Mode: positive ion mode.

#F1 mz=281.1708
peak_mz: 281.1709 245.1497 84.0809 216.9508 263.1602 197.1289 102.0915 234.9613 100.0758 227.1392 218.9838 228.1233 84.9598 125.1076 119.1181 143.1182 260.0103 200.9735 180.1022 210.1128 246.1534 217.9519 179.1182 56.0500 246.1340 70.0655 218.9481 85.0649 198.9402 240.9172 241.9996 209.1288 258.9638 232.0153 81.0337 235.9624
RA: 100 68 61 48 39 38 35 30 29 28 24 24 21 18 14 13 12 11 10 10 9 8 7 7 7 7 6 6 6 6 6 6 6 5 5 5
assignment: [precursor] [C11H21N2O4+] [C5H10N+] - [C11H23N2O5+] [C10H17N2O2+] [C5H12NO+] - [C5H10NO+] [C11H19N2O3+] - [C11H18NO4+] - [C7H13N2+] [C5H15N2O+] [C7H15N2O+] - - [C10H14NO2+] [C11H16NO3+] - - [C10H15N2O+] [C3H6N+] [C11H20NO5+] [C4H8N+] - [C5H9O+] - - - [C11H17N2O2+] - - [C5H5O+] -
Result: Ion formula C11H25N2O6+; adduct and structure open. RT 0.2 min.

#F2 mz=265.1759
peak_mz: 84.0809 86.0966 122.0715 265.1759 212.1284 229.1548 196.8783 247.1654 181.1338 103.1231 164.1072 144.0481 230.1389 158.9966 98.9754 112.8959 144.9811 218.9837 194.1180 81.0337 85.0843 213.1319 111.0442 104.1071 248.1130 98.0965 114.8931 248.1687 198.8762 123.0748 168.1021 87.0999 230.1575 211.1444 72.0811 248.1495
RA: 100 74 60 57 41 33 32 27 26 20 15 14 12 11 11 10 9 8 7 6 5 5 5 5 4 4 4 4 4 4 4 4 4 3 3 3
assignment: [C5H10N+] [C5H12N+] - [precursor] [C11H18NO3+] [C11H21N2O3+] - [C11H23N2O4+] [C10H17N2O+] [C5H15N2+] [C10H14NO+] - [C11H20NO4+] - - - - - [C11H16NO2+] [C5H5O+] - - [C6H7O2+] [C5H14NO+] - [C6H12N+] - - - - - - - - - -
Result: Ion C11H25N2O5+, likely [M+H]+ of C11H24N2O5; structure open. Class: Organooxygen compounds. RT 0.2 min.
Ranked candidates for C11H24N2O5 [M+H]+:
  NCCCCCNCC(=O)C(O)C(O)C(O)CO (in silico) (13%)
  NCCCCCNC(C=O)C(O)C(O)C(O)CO (in silico) (3%)
  something else (84%)

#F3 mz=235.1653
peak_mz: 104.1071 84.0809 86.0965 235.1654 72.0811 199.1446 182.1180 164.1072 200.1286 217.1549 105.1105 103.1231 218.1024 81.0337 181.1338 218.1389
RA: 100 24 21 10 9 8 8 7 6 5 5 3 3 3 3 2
assignment: [C5H14NO+] [C5H10N+] [C5H12N+] [precursor] [C4H10N+] [C10H19N2O2+] [C10H16NO2+] [C10H14NO+] [C10H18NO3+] [C10H21N2O3+] - - - - - -
Result: Ion formula C10H23N2O4+; adduct and structure open. RT 0.2 min.

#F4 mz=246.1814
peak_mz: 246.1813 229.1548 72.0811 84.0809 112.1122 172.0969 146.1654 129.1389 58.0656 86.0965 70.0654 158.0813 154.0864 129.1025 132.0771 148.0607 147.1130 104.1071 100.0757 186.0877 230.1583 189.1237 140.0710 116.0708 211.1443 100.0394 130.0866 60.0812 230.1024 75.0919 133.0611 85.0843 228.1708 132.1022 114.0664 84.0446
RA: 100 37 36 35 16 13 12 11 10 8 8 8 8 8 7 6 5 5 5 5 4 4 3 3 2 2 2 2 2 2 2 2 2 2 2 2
assignment: [precursor] [C11H21N2O3+] [C4H10N+] [C5H10N+] [C7H14N+] [C8H14NO3+] [C7H20N3+] [C7H17N2+] [C3H8N+] [C5H12N+] [C4H8N+] [C7H12NO3+] [C8H12NO2+] [C6H13N2O+] [C4H10N3O2+] - [C6H15N2O2+] [C5H14NO+] [C5H10NO+] - - [C8H17N2O3+] - [C5H10NO2+] [C11H19N2O2+] [C4H6NO2+] [C6H12NO2+] [C3H10N+] - [C3H11N2+] [C4H9N2O3+] - [C11H22N3O2+] [C6H14NO2+] [C4H8N3O+] [C4H6NO+]
Result: Ion C11H24N3O3+, likely [M+H]+ of C11H23N3O3; structure open. Class: Carboxylic acids and derivatives. RT 0.2 min.
Ranked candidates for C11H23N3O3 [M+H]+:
  N8-succinylspermidine, NCCCNCCCCNC(=O)CCC(=O)O (45%)
  something else (55%)

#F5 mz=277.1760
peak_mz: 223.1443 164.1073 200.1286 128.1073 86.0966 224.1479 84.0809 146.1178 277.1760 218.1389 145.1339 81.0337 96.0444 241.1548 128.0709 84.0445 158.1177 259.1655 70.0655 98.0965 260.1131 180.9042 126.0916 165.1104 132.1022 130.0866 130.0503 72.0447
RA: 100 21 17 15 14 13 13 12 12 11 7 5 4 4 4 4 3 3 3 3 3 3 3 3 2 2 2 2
assignment: [C12H19N2O2+] [C10H14NO+] [C10H18NO3+] [C7H14NO+] [C5H12N+] - [C5H10N+] [C7H16NO2+] [precursor] [C10H20NO4+] [C7H17N2O+] [C5H5O+] [C5H6NO+] - - - - - - - - - - - - - - -
Result: Ion C12H25N2O5+, likely [M+H]+ of C12H24N2O5; structure open. Class: Organooxygen compounds. RT 0.3 min.
Ranked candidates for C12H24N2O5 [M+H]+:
  CC(=O)NCCCCCNCC(=O)C(O)C(O)CO (in silico) (15%)
  CC(=O)NCCCCCNCC1(O)OCC(O)C1O (in silico) (5%)
  something else (80%)

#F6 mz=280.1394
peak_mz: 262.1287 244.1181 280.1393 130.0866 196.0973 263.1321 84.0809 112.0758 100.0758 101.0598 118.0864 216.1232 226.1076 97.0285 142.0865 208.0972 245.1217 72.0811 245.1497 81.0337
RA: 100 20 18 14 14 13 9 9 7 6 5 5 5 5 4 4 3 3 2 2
assignment: [C11H20NO6+] [C11H18NO5+] [precursor] [C6H12NO2+] [C10H14NO3+] - [C5H10N+] [C6H10NO+] [C5H10NO+] - [C5H12NO2+] [C10H18NO4+] [C11H16NO4+] [C5H5O2+] [C7H12NO2+] [C11H14NO3+] - - - -
Result: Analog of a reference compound (CC(CO)NC(C=O)C(O)C(O)C(O)CO); mass difference +42.0106, +C2H2O. That gives C11H21NO7 ([M+H]+). The formula is firmer than the structure. RT 0.3 min.

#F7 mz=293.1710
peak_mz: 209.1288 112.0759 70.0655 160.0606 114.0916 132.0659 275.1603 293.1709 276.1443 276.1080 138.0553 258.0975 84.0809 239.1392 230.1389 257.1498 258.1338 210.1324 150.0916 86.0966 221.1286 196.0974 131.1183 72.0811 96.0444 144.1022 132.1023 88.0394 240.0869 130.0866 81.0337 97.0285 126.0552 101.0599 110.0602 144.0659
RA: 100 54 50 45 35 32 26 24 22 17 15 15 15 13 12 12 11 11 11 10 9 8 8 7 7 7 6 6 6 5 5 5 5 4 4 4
assignment: [C11H17N2O2+] [C6H10NO+] [C4H8N+] [C6H10NO4+] [C6H12NO+] [C5H10NO3+] [C12H23N2O5+] [precursor] [C12H22NO6+] - [C7H8NO2+] - [C5H10N+] [C12H19N2O3+] [C11H20NO4+] [C12H21N2O4+] [C12H20NO5+] - [C9H12NO+] [C5H12N+] [C12H17N2O2+] [C10H14NO3+] [C6H15N2O+] [C4H10N+] [C5H6NO+] [C7H14NO2+] [C6H14NO2+] [C3H6NO2+] - [C6H12NO2+] [C5H5O+] [C5H5O2+] [C6H8NO2+] [C5H9O2+] - -
Result: Ion C12H25N2O6+, likely [M+H]+ of C12H24N2O6; structure open. RT 0.3 min.

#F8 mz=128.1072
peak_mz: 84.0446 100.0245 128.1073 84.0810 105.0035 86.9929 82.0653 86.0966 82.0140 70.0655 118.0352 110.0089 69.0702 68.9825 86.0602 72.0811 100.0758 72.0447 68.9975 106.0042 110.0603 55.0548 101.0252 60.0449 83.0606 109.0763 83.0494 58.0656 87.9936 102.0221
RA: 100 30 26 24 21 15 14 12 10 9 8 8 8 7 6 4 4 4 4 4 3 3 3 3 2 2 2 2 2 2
assignment: [C4H6NO+] - [precursor] [C5H10N+] - - [C5H8N+] [C5H12N+] - [C4H8N+] - - [C5H9+] - [C4H8NO+] [C4H10N+] [C5H10NO+] - - - - - - - - - - - - -
Result: Ion formula C7H14NO+; adduct and structure open. RT 0.3 min.

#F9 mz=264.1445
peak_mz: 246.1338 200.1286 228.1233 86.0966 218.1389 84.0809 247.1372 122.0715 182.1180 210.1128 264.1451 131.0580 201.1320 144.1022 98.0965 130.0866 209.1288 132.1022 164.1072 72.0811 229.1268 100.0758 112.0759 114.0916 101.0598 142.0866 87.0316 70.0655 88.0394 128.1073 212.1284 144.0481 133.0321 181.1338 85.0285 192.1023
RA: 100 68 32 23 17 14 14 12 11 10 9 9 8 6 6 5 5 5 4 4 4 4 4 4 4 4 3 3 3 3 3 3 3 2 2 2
assignment: [C11H20NO5+] [C10H18NO3+] [C11H18NO4+] [C5H12N+] [C10H20NO4+] [C5H10N+] - - [C10H16NO2+] [C11H16NO3+] [precursor] - - [C7H14NO2+] [C6H12N+] [C6H12NO2+] - [C6H14NO2+] [C10H14NO+] - - - - - - - - - - - - - - - - -
Result: Ion C11H22NO6+, likely [M+H]+ of C11H21NO6; structure open. Class: Carboxylic acids and derivatives. RT 0.3 min.
Ranked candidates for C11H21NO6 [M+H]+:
  CC(C)CC(NCC(=O)C(O)C(O)CO)C(=O)O (19%)
  CC(C)CC(NCC1(O)OCC(O)C1O)C(=O)O (in silico) (6%)
  something else (75%)

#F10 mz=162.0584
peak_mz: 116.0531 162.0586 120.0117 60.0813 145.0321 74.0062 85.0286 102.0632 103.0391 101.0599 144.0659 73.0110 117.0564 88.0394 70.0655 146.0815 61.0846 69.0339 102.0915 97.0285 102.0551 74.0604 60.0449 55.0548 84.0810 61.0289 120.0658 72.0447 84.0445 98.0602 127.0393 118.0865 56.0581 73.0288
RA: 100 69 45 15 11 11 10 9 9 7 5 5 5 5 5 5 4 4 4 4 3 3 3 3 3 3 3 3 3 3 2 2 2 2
assignment: [C5H10NS+] [precursor] [C3H6NO2S+] [C3H10N+] [C6H9O2S+] [C2H4NS+] [C4H5O2+] - - [C5H9O2+] - [C3H5S+] - [C3H6NO2+] [C4H8N+] - - [C4H5O+] [C5H12NO+] [C5H5O2+] - - - - - - - - - - - - - -
Result: Ion C6H12NO2S+, likely [M+H]+ of C6H11NO2S; structure open. Class: Carboxylic acids and derivatives. RT 0.3 min.
Ranked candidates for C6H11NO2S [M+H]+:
  S-allyl-L-cysteine, C=CCSCC(N)C(=O)O (31%)
  6-methylthiomorpholine-3-carboxylic acid, CC1CNC(C(=O)O)CS1 (4%)
  something else (65%)

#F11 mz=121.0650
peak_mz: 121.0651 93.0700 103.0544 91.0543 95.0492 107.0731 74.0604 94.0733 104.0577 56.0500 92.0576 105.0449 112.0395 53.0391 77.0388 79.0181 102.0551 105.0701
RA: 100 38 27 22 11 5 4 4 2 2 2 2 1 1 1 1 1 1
assignment: [precursor] [C7H9+] [C8H7+] [C7H7+] [C6H7O+] - - - - - - - - - - - - -
Result: Ion formula C8H9O+; adduct and structure open. RT 0.4 min.

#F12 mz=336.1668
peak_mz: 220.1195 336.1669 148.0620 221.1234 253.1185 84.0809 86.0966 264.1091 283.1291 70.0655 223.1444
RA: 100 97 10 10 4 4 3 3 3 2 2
assignment: [C10H14N5O+] [precursor] [C6H6N5+] - - - - - - - -
Result: Ion C15H22N5O4+, likely [M+H]+ of C15H21N5O4; structure open. RT 0.4 min.

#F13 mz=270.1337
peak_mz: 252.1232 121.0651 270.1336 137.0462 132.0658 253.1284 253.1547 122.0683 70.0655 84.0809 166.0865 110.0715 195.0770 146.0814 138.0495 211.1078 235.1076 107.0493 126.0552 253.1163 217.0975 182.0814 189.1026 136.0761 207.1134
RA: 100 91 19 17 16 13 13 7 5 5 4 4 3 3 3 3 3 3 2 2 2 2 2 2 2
assignment: [C13H18NO4+] [C8H9O+] [precursor] - [C5H10NO3+] - - - [C4H8N+] [C5H10N+] [C9H12NO2+] - - - - - - - - - - - - - -
Result: Ion C13H20NO5+, likely [M+H]+ of C13H19NO5; structure open. RT 0.4 min.

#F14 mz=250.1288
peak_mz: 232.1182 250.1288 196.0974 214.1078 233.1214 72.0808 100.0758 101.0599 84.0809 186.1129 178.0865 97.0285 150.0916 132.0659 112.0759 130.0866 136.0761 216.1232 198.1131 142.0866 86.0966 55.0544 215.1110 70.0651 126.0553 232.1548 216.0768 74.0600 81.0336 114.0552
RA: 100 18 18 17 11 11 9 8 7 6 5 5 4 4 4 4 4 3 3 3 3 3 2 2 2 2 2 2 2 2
assignment: [C10H18NO5+] [precursor] [C10H14NO3+] [C10H16NO4+] - - [C5H10NO+] - [C5H10N+] [C9H16NO3+] [C10H12NO2+] [C5H5O2+] [C9H12NO+] - [C6H10NO+] [C6H12NO2+] [C8H10NO+] - - [C7H12NO2+] - - - [C4H8N+] [C6H8NO2+] - - - - [C5H8NO2+]
Result: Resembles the [M+H]+ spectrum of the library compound (CC(CO)NC(C=O)C(O)C(O)C(O)CO, m/z 238.1285); the precursor differs by +C. That gives C10H19NO6 ([M+H]+). The formula is firmer than the structure. RT 0.5 min.

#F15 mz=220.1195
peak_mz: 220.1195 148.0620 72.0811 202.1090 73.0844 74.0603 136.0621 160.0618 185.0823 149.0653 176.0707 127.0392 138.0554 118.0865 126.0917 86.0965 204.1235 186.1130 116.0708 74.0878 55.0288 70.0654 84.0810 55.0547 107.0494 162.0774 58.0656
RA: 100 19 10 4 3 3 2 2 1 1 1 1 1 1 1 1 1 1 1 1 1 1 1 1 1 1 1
assignment: [precursor] [C6H6N5+] [C4H10N+] [C10H12N5+] - [C3H8NO+] [C5H6N5+] [C7H6N5+] [C10H9N4+] - - - - - - - - - - - - - - - - - -
Result: Ion formula C10H14N5O+; adduct and structure open. RT 0.5 min.

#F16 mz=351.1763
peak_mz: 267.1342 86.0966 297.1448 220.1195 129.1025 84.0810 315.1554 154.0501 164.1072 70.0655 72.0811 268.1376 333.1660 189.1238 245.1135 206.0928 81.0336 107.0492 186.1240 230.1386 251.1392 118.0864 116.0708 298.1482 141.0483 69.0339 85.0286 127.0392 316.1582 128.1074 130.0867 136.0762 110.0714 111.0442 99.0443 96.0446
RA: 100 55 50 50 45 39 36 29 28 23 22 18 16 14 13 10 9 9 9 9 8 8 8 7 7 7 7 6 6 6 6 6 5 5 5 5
assignment: [C13H19N2O4+] [C5H12N+] [C14H21N2O5+] - [C6H13N2O+] [C5H10N+] [C14H23N2O6+] [C7H8NO3+] [C10H14NO+] [C4H8N+] [C4H10N+] - [C14H25N2O7+] [C8H17N2O3+] [C10H17N2O5+] - [C5H5O+] [C7H7O+] - [C11H20NO4+] [C13H19N2O3+] [C5H12NO2+] [C5H10NO2+] - - [C4H5O+] [C4H5O2+] [C6H7O3+] - [C7H14NO+] [C6H12NO2+] [C8H10NO+] - [C6H7O2+] [C5H7O2+] [C5H6NO+]
Result: Ion C14H27N2O8+, likely [M+H]+ of C14H26N2O8; structure open. RT 0.5 min.

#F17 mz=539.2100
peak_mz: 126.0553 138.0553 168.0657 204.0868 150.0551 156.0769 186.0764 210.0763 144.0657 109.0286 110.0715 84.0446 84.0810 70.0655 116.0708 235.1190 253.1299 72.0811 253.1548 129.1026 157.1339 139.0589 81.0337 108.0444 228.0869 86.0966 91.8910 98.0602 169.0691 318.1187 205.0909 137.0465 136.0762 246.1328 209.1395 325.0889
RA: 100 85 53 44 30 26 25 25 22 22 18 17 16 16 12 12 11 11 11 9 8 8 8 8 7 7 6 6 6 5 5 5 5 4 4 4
assignment: [C6H8NO2+] [C7H8NO2+] [C8H10NO3+] [C8H14NO5+] [C8H8NO2+] - [C8H12NO4+] [C10H12NO4+] [C6H10NO3+] [C6H5O2+] - [C4H6NO+] - - - - - - - - - - - [C6H6NO+] - - - - - - - - - - - -
Result: Level 3: C21H34N2O14 | [M+H]+ | (NAG)(DAM)-None or isomer | CC(=O)NC1C(OC2C(COC(C)=O)OC(O)C(NC(C)=O)C2OC(C)C(=O)O)OC(CO)C(O)C1O. Compound class: Organic oxygen compounds / Organooxygen compounds. RT 0.5 min.

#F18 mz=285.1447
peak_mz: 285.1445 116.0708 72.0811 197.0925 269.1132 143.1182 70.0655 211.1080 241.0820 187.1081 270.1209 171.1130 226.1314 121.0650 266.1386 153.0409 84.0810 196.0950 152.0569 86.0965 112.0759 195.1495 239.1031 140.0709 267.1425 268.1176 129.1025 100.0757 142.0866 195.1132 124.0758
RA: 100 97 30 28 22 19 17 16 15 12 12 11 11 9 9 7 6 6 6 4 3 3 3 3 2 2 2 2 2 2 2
assignment: [precursor] [C5H10NO2+] [C4H10N+] [C9H13N2O3+] [C12H17N2O5+] [C7H15N2O+] [C4H8N+] [C10H15N2O3+] [C10H13N2O5+] [C8H15N2O3+] [C12H18N2O5+•] [C8H15N2O2+] [C11H18N2O3+•] [C8H9O+] - - [C5H10N+] - - [C5H12N+] - - - - - - - - - - -
Result: Ion C13H21N2O5+, likely [M+H]+ of C13H20N2O5; structure open. RT 0.5 min.

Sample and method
Sample origin: Homo sapiens
Instrument: Q Exactive
Study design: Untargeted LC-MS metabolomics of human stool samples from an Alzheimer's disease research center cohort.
Material: stool
Study: U19 Stanford ADRC Samples
Keywords: metabolomics, stool samples
